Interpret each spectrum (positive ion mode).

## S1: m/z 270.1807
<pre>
132.0766: 0.12 [C4H10N3O2+]
182.1543: 0.07 [C11H20NO+ (C2H4N2O2 lost)]
200.1640: 0.05 [C11H22NO2+ (C2H2N2O lost)]
224.1758: 0.15 [C12H22N3O+ (CH2O2 lost)]
252.1705: 1.00 [C13H22N3O2+ (H2O lost)]
253.1738: 0.09
270.1812: 0.37 [precursor]
</pre>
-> Ion C13H24N3O3+, likely [M+H]+ of C13H23N3O3; structure open. RT 178 s.

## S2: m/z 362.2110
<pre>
56.0500: 0.07 [C3H6N+]
72.0811: 0.05 [C4H10N+]
86.0965: 0.35 [C5H12N+]
104.0529: 0.33 [C4H10NS+]
120.0805: 0.05 [C8H10N+]
172.1155: 0.53 [C9H18NS+]
217.1373: 1.00 [C10H21N2OS+]
218.1406: 0.07
231.1707: 0.09 [C11H23N2O3+]
245.1319: 0.20 [C11H21N2O2S+]
</pre>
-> Ion C16H32N3O4S+, likely [M+H]+ of C16H31N3O4S; structure open. RT 156 s.

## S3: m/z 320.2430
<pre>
81.0702: 0.05 [C6H9+]
91.0543: 0.11 [C7H7+]
93.0700: 0.06 [C7H9+]
95.0856: 0.04 [C7H11+]
107.0856: 0.11 [C8H11+]
119.0853: 0.04 [C9H11+]
121.1013: 0.20 [C9H13+]
131.0854: 0.04 [C10H11+]
133.1013: 0.06 [C10H13+]
213.1650: 0.04
231.1748: 0.04 [C16H23O+ (H11NO4 lost)]
249.1848: 1.00 [C16H25O2+ (H9NO3 lost)]
250.1885: 0.05
267.1962: 0.17 [C16H27O3+ (2 H2O + NH3 lost)]
</pre>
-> Ion C16H34NO5+, likely [M+NH4]+ of C16H30O5; structure open. RT 267 s.

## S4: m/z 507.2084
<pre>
70.0654: 1.00 [C4H8N+]
72.0812: 0.04 [C4H10N+]
84.0808: 0.07 [C5H10N+]
86.0966: 0.18 [C5H12N+]
110.0713: 0.08 [C5H8N3+]
245.0766: 0.05 [C9H13N2O6+]
263.1389: 0.75 [C14H19N2O3+]
264.1420: 0.09
</pre>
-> Composition C23H31N4O9+; not identified further. Likely class: Polypeptides. RT 150 s.

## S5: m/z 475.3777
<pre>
81.0700: 0.65 [C6H9+]
95.0855: 1.00 [C7H11+]
107.0855: 0.75 [C8H11+]
109.1012: 0.91 [C8H13+]
119.0854: 0.91 [C9H11+]
121.1011: 0.78 [C9H13+]
133.1010: 0.68 [C10H13+]
159.1168: 0.70 [C12H15+]
161.1326: 0.81 [C12H17+]
173.1324: 0.70 [C13H17+]
175.1481: 0.92 [C13H19+]
189.1636: 0.82 [C14H21+]
201.1634: 0.82 [C15H21+]
205.1589: 0.59 [C14H21O+]
215.1795: 0.60 [C16H23+]
219.1745: 0.68 [C15H23O+]
421.3476: 0.73 [C30H45O+ (3 H2O lost)]
439.3575: 0.73 [C30H47O2+ (2 H2O lost)]
</pre>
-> Composition C30H51O4+; not identified further. Likely class: Prenol lipids. RT 312 s.

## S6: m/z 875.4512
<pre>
55.0547: 0.04 [C4H7+]
70.0655: 0.16 [C4H8N+]
72.0810: 1.00 [C4H10N+]
86.0965: 0.18 [C5H12N+]
120.0807: 0.37 [C8H10N+]
187.1082: 0.35 [C8H15N2O3+]
203.0658: 0.05 [C7H11N2O5+]
219.1496: 0.21 [C13H19N2O+]
231.0623: 0.07 [C9H7N6O2+]
247.1445: 0.22 [C14H19N2O2+]
271.2226: 0.05
330.1293: 0.35 [C13H20N3O7+]
447.4739: 0.04
477.1987: 0.18
576.2706: 0.08 [C32H38N3O7+]
</pre>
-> Ion C41H63N8O13+, likely [M+H]+ of C41H62N8O13; structure open. Likely class: Polypeptides. RT 213 s.

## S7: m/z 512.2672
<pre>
81.0702: 0.09 [C6H9+]
95.0855: 0.08 [C7H11+]
105.0699: 0.10 [C8H9+]
126.0221: 1.00 [C2H8NO3S+]
140.0677: 0.06
159.1171: 0.09 [C12H15+]
175.1128: 0.07 [C12H15O+]
208.0645: 0.09 [C7H14NO4S+]
323.2377: 0.10 [C23H31O+]
351.2318: 0.09 [C24H31O2+]
369.2439: 0.07 [C24H33O3+]
387.2520: 0.36 [C24H35O4+]
409.4141: 0.06
447.3432: 0.06
448.2530: 0.07 [C25H38NO4S+ (CH2O2 + H2O lost)]
476.2411: 0.09
494.2581: 0.06 [C26H40NO6S+ (H2O lost)]
512.2705: 0.18 [precursor]
</pre>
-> Composition C26H42NO7S+; not identified further. RT 235 s.

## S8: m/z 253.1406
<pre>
57.0704: 0.07 [C4H9+]
69.0701: 0.07 [C5H9+]
69.9038: 0.04
71.0856: 0.05 [C5H11+]
95.0856: 0.09 [C7H11+]
122.1361: 0.05
151.0756: 0.09 [C9H11O2+]
253.1415: 1.00 [precursor]
</pre>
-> Ion C12H22NaO4+, likely [M+Na]+ of C12H22O4; structure open. This ion alone may not settle the call. RT 264 s.

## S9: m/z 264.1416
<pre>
188.1068: 0.10 [C12H14NO+ (C3H8S lost)]
202.1228: 0.39 [C13H16NO+ (C2H6S lost)]
216.1386: 1.00 [C14H18NO+ (CH4S lost)]
217.1436: 0.11
248.1103: 0.08 [C14H18NOS+ (CH4 lost)]
264.1416: 0.21 [precursor]
</pre>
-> Formula only (level 4): C15H21NOS, [M+H]+. RT 337 s.

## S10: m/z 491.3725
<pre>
95.0856: 0.86 [C7H11+]
105.0699: 0.50 [C8H9+]
107.0856: 0.51 [C8H11+]
109.1012: 0.54 [C8H13+]
119.0855: 0.69 [C9H11+]
121.1012: 0.65 [C9H13+]
133.1013: 0.70 [C10H13+]
145.1012: 0.56 [C11H13+]
147.1170: 0.60 [C11H15+]
149.1326: 0.57 [C11H17+]
159.1169: 1.00 [C12H15+]
161.1324: 0.88 [C12H17+]
173.1327: 0.70 [C13H17+]
175.1482: 0.69 [C13H19+]
189.1638: 0.73 [C14H21+]
201.1634: 0.52
397.3111: 0.61
473.3641: 0.55 [C30H49O4+ (H2O lost)]
</pre>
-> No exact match. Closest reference: Protopanaxatriol, CC(C)=CCCC(C)(O)C1CCC2(C)C1C(O)CC1C3(C)CCC(O)C(C)(C)C3C(O)CC12C ([M+H]+ 477.3938), shifted by +13.9793 (+O -H2). Formula C30H50O5, [M+H]+. The formula is firmer than the structure. RT 299 s.

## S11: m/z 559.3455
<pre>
70.0654: 0.17 [C4H8N+]
72.0810: 0.23 [C4H10N+]
86.0965: 1.00 [C5H12N+]
110.0712: 0.06 [C5H8N3+]
173.1283: 0.06 [C8H17N2O2+]
201.1232: 0.14 [C9H17N2O3+]
219.1340: 0.07 [C9H19N2O4+]
242.1497: 0.34 [C11H20N3O3+]
313.2227: 0.06 [C15H29N4O3+]
</pre>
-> Ion C25H47N6O8+, likely [M+H]+ of C25H46N6O8; structure open. RT 171 s.

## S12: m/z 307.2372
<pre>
70.0654: 0.07 [C4H8N+]
84.0449: 0.04 [C4H6NO+]
84.0809: 1.00 [C5H10N+]
86.0966: 0.30 [C5H12N+]
110.0715: 0.11
130.0865: 0.30 [C6H12NO2+]
156.0771: 0.12
178.1592: 0.80 [C12H20N+]
187.1441: 0.05 [C9H19N2O2+]
262.2167: 0.15 [C17H28NO+ (CH3NO lost)]
307.2375: 0.86 [precursor]
</pre>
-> Composition C18H31N2O2+; not identified further. RT 148 s.

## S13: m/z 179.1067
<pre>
91.0543: 0.23 [C7H7+ (C4H8O2 lost)]
105.0701: 0.05 [C8H9+ (C3H6O2 lost)]
117.0700: 0.06 [C9H9+ (C2H6O2 lost)]
119.0491: 0.08 [C8H7O+ (C3H8O lost)]
119.0856: 1.00 [C9H11+ (C2H4O2 lost)]
133.1012: 0.26 [C10H13+ (CH2O2 lost)]
137.0961: 0.12 [C9H13O+ (C2H2O lost)]
161.0962: 0.12 [C11H13O+ (H2O lost)]
179.1066: 0.14 [precursor]
</pre>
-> Composition C11H15O2+; not identified further. RT 160 s.

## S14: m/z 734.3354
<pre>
70.0655: 1.00 [C4H8N+]
72.0814: 0.05 [C4H10N+]
86.0966: 0.32 [C5H12N+]
120.0810: 0.41 [C8H10N+]
121.0842: 0.09
217.1340: 0.33 [C13H17N2O+]
229.1189: 0.05
245.1286: 0.17 [C14H17N2O2+]
296.1511: 0.05 [C16H18N5O+]
360.1551: 0.06 [C18H22N3O5+]
490.2639: 0.17
</pre>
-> Ion C33H48N7O12+, likely [M+H]+ of C33H47N7O12; structure open. Likely class: Polypeptides. RT 198 s.

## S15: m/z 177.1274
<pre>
55.9349: 0.15
81.0701: 0.16 [C6H9+ (C6H8O lost)]
91.0542: 0.37 [C7H7+ (C5H10O lost)]
93.0701: 0.20 [C7H9+ (C5H8O lost)]
95.0859: 0.14 [C7H11+ (C5H6O lost)]
105.0697: 0.15 [C8H9+ (C4H8O lost)]
107.0855: 0.30 [C8H11+ (C4H6O lost)]
119.0494: 0.33 [C8H7O+ (C4H10 lost)]
121.1012: 0.19 [C9H13+ (C3H4O lost)]
123.0384: 0.42
128.9509: 0.49
133.1011: 1.00 [C10H13+ (C2H4O lost)]
135.1166: 0.69 [C10H15+ (C2H2O lost)]
135.9453: 0.09
146.9615: 0.39
153.9561: 0.16
159.1170: 0.24 [C12H15+ (H2O lost)]
177.1274: 0.49 [precursor]
</pre>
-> Composition C12H17O+; not identified further. RT 160 s.

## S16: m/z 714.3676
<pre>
70.0654: 0.95 [C4H8N+]
84.0444: 0.22 [C4H6NO+]
86.0965: 0.20 [C5H12N+]
102.0549: 0.16 [C4H8NO2+]
129.0659: 0.35 [C5H9N2O2+]
147.0762: 0.09 [C5H11N2O3+]
183.1125: 0.11 [C9H15N2O2+]
183.1491: 1.00 [C10H19N2O+]
211.1440: 0.52 [C11H19N2O2+]
229.1186: 0.30 [C10H17N2O4+]
240.0986: 0.20
241.0817: 0.09 [C10H13N2O5+]
243.1339: 0.10 [C11H19N2O4+]
247.1293: 0.09
258.1082: 0.21 [C10H16N3O5+]
337.1494: 0.08
340.1868: 0.41
457.2665: 0.47 [C21H37N4O7+]
</pre>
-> Ion C31H52N7O12+, likely [M+H]+ of C31H51N7O12; structure open. RT 166 s.

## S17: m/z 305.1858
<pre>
95.0856: 0.08 [C7H11+]
124.0757: 0.09 [C7H10NO+]
138.0909: 0.15 [C8H12NO+]
166.0865: 0.20 [C9H12NO2+]
180.1020: 1.00 [C10H14NO2+]
181.1049: 0.07
245.1639: 0.15 [C15H21N2O+ (C2H4O2 lost)]
287.1387: 0.08
305.1889: 0.12 [precursor]
</pre>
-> Composition C17H25N2O3+; not identified further. RT 202 s.

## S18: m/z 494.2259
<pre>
107.8644: 0.06
147.0654: 0.06 [C6H11O4+]
184.0730: 0.08 [C10H11NNaO+]
202.0845: 1.00 [C10H13NNaO2+]
206.0805: 0.06 [C11H12NO3+]
369.1441: 0.11 [C20H21N2O5+]
494.2264: 0.77 [precursor]
</pre>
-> Composition C25H33N3NaO6+; not identified further. This ion alone may not settle the call. RT 227 s.

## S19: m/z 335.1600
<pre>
56.0499: 0.05 [C3H6N+]
69.0703: 0.06 [C5H9+]
70.0654: 0.22 [C4H8N+]
72.0811: 0.06 [C4H10N+]
84.0808: 0.20 [C5H10N+]
86.0964: 0.42 [C5H12N+]
109.0654: 0.05 [C7H9O+]
120.0807: 0.21 [C8H10N+]
124.0760: 0.10 [C7H10NO+]
130.0864: 0.09 [C6H12NO2+]
142.0860: 0.09 [C7H12NO2+]
148.0754: 0.47 [C9H10NO+]
166.0863: 1.00 [C9H12NO2+]
194.0814: 0.78 [C10H12NO3+]
221.0915: 0.08 [C11H13N2O3+]
289.1550: 0.09 [C16H21N2O3+ (CH2O2 lost)]
317.1494: 0.10 [C17H21N2O4+ (H2O lost)]
335.1587: 0.91 [precursor]
</pre>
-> Ion C17H23N2O5+, likely [M+H]+ of C17H22N2O5; structure open. RT 169 s.

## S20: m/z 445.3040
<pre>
54.9114: 0.02
85.0285: 0.09 [C4H5O2+]
89.9563: 0.03
119.0860: 0.13 [C9H11+]
290.7664: 0.03
445.3038: 1.00 [precursor]
</pre>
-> Composition C24H42N2NaO4+; not identified further. This ion alone may not settle the call. RT 335 s.

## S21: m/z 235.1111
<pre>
69.0339: 0.06 [C4H5O+]
72.0447: 0.05 [C3H6NO+]
78.0375: 0.14 [C2H8NS+]
87.0443: 0.14 [C4H7O2+]
102.0372: 0.28 [C4H8NS+]
104.0707: 0.05 [C4H10NO2+]
114.0375: 0.09 [C5H8NS+]
116.0706: 0.29 [C5H10NO2+]
120.0477: 0.09 [C4H10NOS+]
131.0637: 0.23 [C5H11N2S+]
132.0479: 0.14 [C5H10NOS+]
140.0705: 0.13 [C7H10NO2+ (C2H9NOS lost)]
149.0744: 0.97 [C5H13N2OS+ (C4H6O2 lost)]
158.0813: 1.00 [C7H12NO3+ (C2H7NS lost)]
159.0848: 0.05
164.0743: 0.06 [C6H14NO2S+ (C3H5NO lost)]
175.0532: 0.05 [C6H11N2O2S+ (C3H8O lost)]
235.1113: 0.71 [precursor]
</pre>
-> Ion C9H19N2O3S+, likely [M+H]+ of C9H18N2O3S; structure open. RT 144 s.
Ranked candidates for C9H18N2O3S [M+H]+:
CC(O)CC(=O)NCCC(=O)NCCS (in silico): 13%
not listed: 87%

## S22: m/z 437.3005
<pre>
83.0856: 0.05 [C6H11+]
97.1010: 0.08 [C7H13+]
125.0960: 0.18 [C8H13O+]
138.1275: 0.06 [C9H16N+]
204.1746: 1.00 [C14H22N+]
217.7756: 0.04
258.1860: 0.04 [C17H24NO+]
267.2067: 0.79 [C15H27N2O2+]
275.2121: 0.04 [C17H27N2O+]
276.1953: 0.69 [C17H26NO2+]
321.2178: 0.07 [C18H29N2O3+]
339.2283: 0.45 [C18H31N2O4+ (C6H10O lost)]
340.2273: 0.05 [C22H30NO2+ (C2H11NO3 lost)]
355.2635: 0.05
374.2716: 0.05
419.2903: 0.08 [C24H39N2O4+ (H2O lost)]
437.3000: 0.49 [precursor]
</pre>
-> Composition C24H41N2O5+; not identified further. RT 296 s.

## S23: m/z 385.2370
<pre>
72.0811: 0.03
81.0698: 0.04 [C6H9+]
93.0700: 0.04 [C7H9+]
95.0853: 0.04 [C7H11+]
105.0696: 0.04 [C8H9+]
109.0643: 0.04 [C7H9O+]
129.9844: 0.03
147.1167: 0.04 [C11H15+]
155.0850: 0.05 [C12H11+]
173.0963: 0.04 [C12H13O+]
184.1335: 0.03
207.1168: 0.03 [C16H15+]
216.1147: 0.07 [C14H16O2+•]
309.1858: 0.04 [C21H25O2+ (C3H8O2 lost)]
323.1993: 0.05
349.2168: 0.05 [C24H29O2+ (2 H2O lost)]
367.2270: 0.30 [C24H31O3+ (H2O lost)]
385.2382: 1.00 [precursor]
</pre>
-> Composition C24H33O4+; not identified further. RT 290 s.

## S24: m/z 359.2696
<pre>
81.0699: 0.07 [C6H9+]
90.9768: 0.12
95.9677: 0.06
126.9529: 0.08
130.0650: 1.00 [C9H8N+]
132.0809: 0.12 [C9H10N+]
156.0809: 0.99 [C11H10N+]
174.0915: 0.47 [C11H12NO+]
191.1177: 0.16 [C11H15N2O+]
203.1305: 0.07
237.0562: 0.08
334.3204: 0.07
359.2714: 0.09 [precursor]
</pre>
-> Ion C22H35N2O2+, likely [M+H]+ of C22H34N2O2; structure open. RT 374 s.
Ranked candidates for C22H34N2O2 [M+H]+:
CCCCCCCCCCC(=O)NC(CO)Cc1c[nH]c2ccccc12 (in silico): 21%
not listed: 79%

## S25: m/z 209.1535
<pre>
67.0547: 0.21 [C5H7+]
81.0701: 0.88 [C6H9+]
84.9599: 0.15
91.0543: 0.07 [C7H7+]
93.0699: 0.52 [C7H9+]
95.0856: 1.00 [C7H11+]
107.0857: 0.23 [C8H11+]
109.1012: 0.53 [C8H13+]
120.0809: 0.07
121.1013: 0.15 [C9H13+ (C4H8O2 lost)]
131.0856: 0.07 [C10H11+ (C3H10O2 lost)]
145.1013: 0.06 [C11H13+ (C2H8O2 lost)]
149.0597: 0.18
149.1327: 0.61 [C11H17+ (C2H4O2 lost)]
163.1486: 0.13 [C12H19+ (CH2O2 lost)]
173.1329: 0.13 [C13H17+ (2 H2O lost)]
191.1432: 0.18 [C13H19O+ (H2O lost)]
209.1540: 0.19 [precursor]
</pre>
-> Composition C13H21O2+; not identified further. RT 138 s.

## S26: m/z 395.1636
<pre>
81.0700: 0.05 [C6H9+]
84.0809: 0.05 [C5H10N+]
86.0964: 0.07 [C5H12N+]
88.0217: 0.11 [C3H6NS+]
95.0491: 0.07 [C6H7O+]
99.0553: 0.13 [C4H7N2O+]
107.0492: 0.51 [C7H7O+]
107.0855: 0.05 [C8H11+]
114.0371: 0.06 [C5H8NS+]
124.0753: 0.05 [C7H10NO+]
132.0480: 0.16 [C5H10NOS+]
142.0864: 0.20 [C7H12NO2+]
159.0586: 0.32 [C6H11N2OS+]
175.0536: 0.07
184.0965: 0.16 [C9H14NO3+]
243.1166: 0.05 [C11H19N2O2S+]
261.1270: 0.18 [C11H21N2O3S+]
395.1634: 1.00 [precursor]
</pre>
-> Composition C19H27N2O5S+; not identified further. RT 192 s.

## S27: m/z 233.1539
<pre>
81.0701: 0.12 [C6H9+]
105.0700: 0.21 [C8H9+]
107.0852: 0.21 [C8H11+]
119.0854: 0.19 [C9H11+]
131.0853: 0.21 [C10H11+]
133.1011: 0.62 [C10H13+]
135.0804: 0.22 [C9H11O+ (C6H10O lost)]
135.1169: 0.12 [C10H15+ (C5H6O2 lost)]
145.1011: 0.28 [C11H13+ (C4H8O2 lost)]
146.0604: 0.10
171.1170: 0.12 [C13H15+ (C2H6O2 lost)]
173.0962: 0.10 [C12H13O+ (C3H8O lost)]
173.1327: 0.95 [C13H17+ (C2H4O2 lost)]
187.1485: 0.15 [C14H19+ (CH2O2 lost)]
197.1169: 0.11
197.1330: 0.11 [C15H17+ (2 H2O lost)]
215.1432: 0.28 [C15H19O+ (H2O lost)]
233.1528: 1.00 [precursor]
</pre>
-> Composition C15H21O2+; not identified further. RT 138 s.

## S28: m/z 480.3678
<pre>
81.0702: 0.05 [C6H9+]
93.0697: 0.07 [C7H9+]
95.0855: 0.06 [C7H11+]
107.0860: 0.09 [C8H11+]
133.1015: 0.07 [C10H13+]
147.1172: 0.06 [C11H15+]
159.1172: 0.09 [C12H15+]
201.1635: 0.06 [C15H21+]
213.1645: 0.08 [C16H21+]
227.1804: 0.08 [C17H23+]
241.1953: 0.07 [C18H25+]
253.1959: 0.19 [C19H25+]
255.2123: 0.09
409.3100: 1.00 [C28H41O2+ (H9NO3 lost)]
410.3138: 0.07
419.1976: 0.05
427.3196: 0.25 [C28H43O3+ (2 H2O + NH3 lost)]
435.2488: 0.24
</pre>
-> Ion C28H50NO5+, likely [M+NH4]+ of C28H46O5; structure open. RT 351 s.
Ranked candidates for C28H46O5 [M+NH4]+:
CC(C=CC(C)C1CCC2C3C(O)CC4CC(O)CCC4(C)C3CC(O)C12C)C(C)C(=O)O: 12%
CC(=CCCC(C)C1CCC2C3C(O)CC4CC(O)CC(C)C4(C)C3CC(O)C12C)C(=O)O: 5%
Methyl-3,7,12-trihydroxycholest-24-ene-26-oate, COC(=O)C(C)=CCCC(C)C1CCC2C3C(O)CC4CC(O)CCC4(C)C3CC(O)C12C: 5%
CC(C)C(C=CC(C)C1CCC2C3C(O)CC4CC(O)CCC4(C)C3CC(O)C12C)C(=O)O: 3%
not listed: 75%

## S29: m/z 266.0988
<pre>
70.0654: 0.04 [C4H8N+]
71.0606: 0.09 [C3H7N2+]
72.0809: 0.11 [C4H10N+]
84.0809: 0.07 [C5H10N+]
86.0965: 0.08 [C5H12N+]
118.0321: 1.00 [C4H8NOS+]
120.0804: 0.07 [C8H10N+]
122.0712: 0.24 [C6H8N3+]
147.0587: 0.98 [C5H11N2OS+]
150.0039: 0.10 [C4H8NOS2+]
195.0618: 0.10 [C6H15N2OS2+ (C3H5NO lost)]
204.1379: 0.04
237.0719: 0.07 [C8H17N2O2S2+ (CH3N lost)]
266.0992: 0.56 [precursor]
</pre>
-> Ion C9H20N3O2S2+, likely [M+H]+ of C9H19N3O2S2; structure open. RT 151 s.
Ranked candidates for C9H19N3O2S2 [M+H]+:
CC(=O)NCCSSCCNC(=O)CCN (in silico): 21%
not listed: 79%
